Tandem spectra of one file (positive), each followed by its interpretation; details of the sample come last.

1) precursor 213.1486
# above 20% of base peak
213.1483 [precursor]; 195.1378 [C12H19O2+]; 195.1181; 195.1022; 185.1324; 185.0956; 171.1167; 167.1426 [C11H19O+]; 157.1012; 153.1276 [C10H17O+]; 139.0753 [C8H11O2+]; 125.0596 [C7H9O2+]; 111.0802 [C7H11O+]; 109.0648 [C7H9O+]
# below 20%
171.0804; 143.0854 [C11H11+]; 135.1170 [C10H15+]; 109.1008 [C8H13+]
Result: Ion formula C12H21O3+; adduct and structure open. (p = 1.00). Retention 10.5 min.

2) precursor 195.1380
# above 20% of base peak
195.1377 [precursor]; 139.0753 [C8H11O2+]; 125.0596 [C7H9O2+]
# below 20%
177.1273 [C12H17O+]; 167.1430 [C11H19O+]; 159.1167 [C12H15+]; 153.0909 [C9H13O2+]; 149.1324 [C11H17+]; 143.0703; 137.0961 [C9H13O+]; 135.1168 [C10H15+]; 135.0804 [C9H11O+]; 121.1011 [C9H13+]; 111.0803 [C7H11O+]; 97.0646 [C6H9O+]; 97.0282 [C5H5O2+]; 83.0489 [C5H7O+]; 57.0696 [C4H9+]
Result: Ion formula C12H19O2+; adduct and structure open. (p = 1.00). Retention 10.5 min.

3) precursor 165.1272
# above 20% of base peak
165.1271 [precursor]; 95.0488 [C6H7O+]
# below 20%
147.1167 [C11H15+]; 147.0805; 137.1323; 137.0958 [C9H13O+]; 137.0596; 123.1165; 123.0802 [C8H11O+]; 121.1010 [C9H13+]; 119.0853 [C9H11+]; 109.1009 [C8H13+]; 109.0645 [C7H9O+]; 107.0853 [C8H11+]; 105.0696 [C8H9+]; 95.0851 [C7H11+]; 83.0851; 81.0697 [C6H9+]
Result: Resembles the [M+H]+ spectrum of Cashmeran (CC1C(C)(C)C2=C(C(=O)CCC2)C1(C)C, m/z 207.1743); the precursor differs by -C3H6. Formula C11H16O, [M+H]+. Treat the relationship as a lead only. Retention 10.7 min.

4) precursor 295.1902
# above 20% of base peak
295.1895 [precursor]; 277.1793 [C17H25O3+]; 221.1169 [C13H17O3+]; 165.1272 [C11H17O+]; 113.0594 [C6H9O2+]; 85.0645 [C5H9O+]
# below 20%
278.1827; 259.1688 [C17H23O2+]; 217.1583 [C15H21O+]; 207.1013 [C12H15O3+]; 166.1305; 147.1166 [C11H15+]; 135.1166 [C10H15+]; 131.0702 [C6H11O3+]; 123.1165 [C9H15+]; 121.1009 [C9H13+]; 109.0645 [C7H9O+]; 95.0488 [C6H7O+]
Result: Ion formula C17H27O4+; adduct and structure open. (p = 0.99). Retention 10.7 min.

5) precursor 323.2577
# above 20% of base peak
305.2468 [C20H33O2+]; 287.2363 [C20H31O+]; 269.2262 [C20H29+]; 211.1689 [C13H23O2+]; 193.1582 [C13H21O+]; 175.1479 [C13H19+]; 135.1165 [C10H15+]; 111.0801 [C7H11O+]
# below 20%
305.1738; 229.1949 [C17H25+]; 189.1638 [C14H21+]; 163.1479 [C12H19+]; 149.1323 [C11H17+]; 147.1166 [C11H15+]; 145.1009 [C11H13+]; 133.1008 [C10H13+]; 119.0852 [C9H11+]; 95.0851 [C7H11+]
Result: Ion formula C20H35O3+; adduct and structure open. (p = 1.00). Retention 10.7 min.

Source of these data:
Organism or sample type: Ostreopsis
Mass spectrometer: LTQ Orbitrap Elite
Sample: extract: PPL solid phase extraction at pH 8; material: culture supernatant
Study: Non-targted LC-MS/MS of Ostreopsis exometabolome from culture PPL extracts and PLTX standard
Keywords: Ostreopsis, DOM, exometabolome
Repository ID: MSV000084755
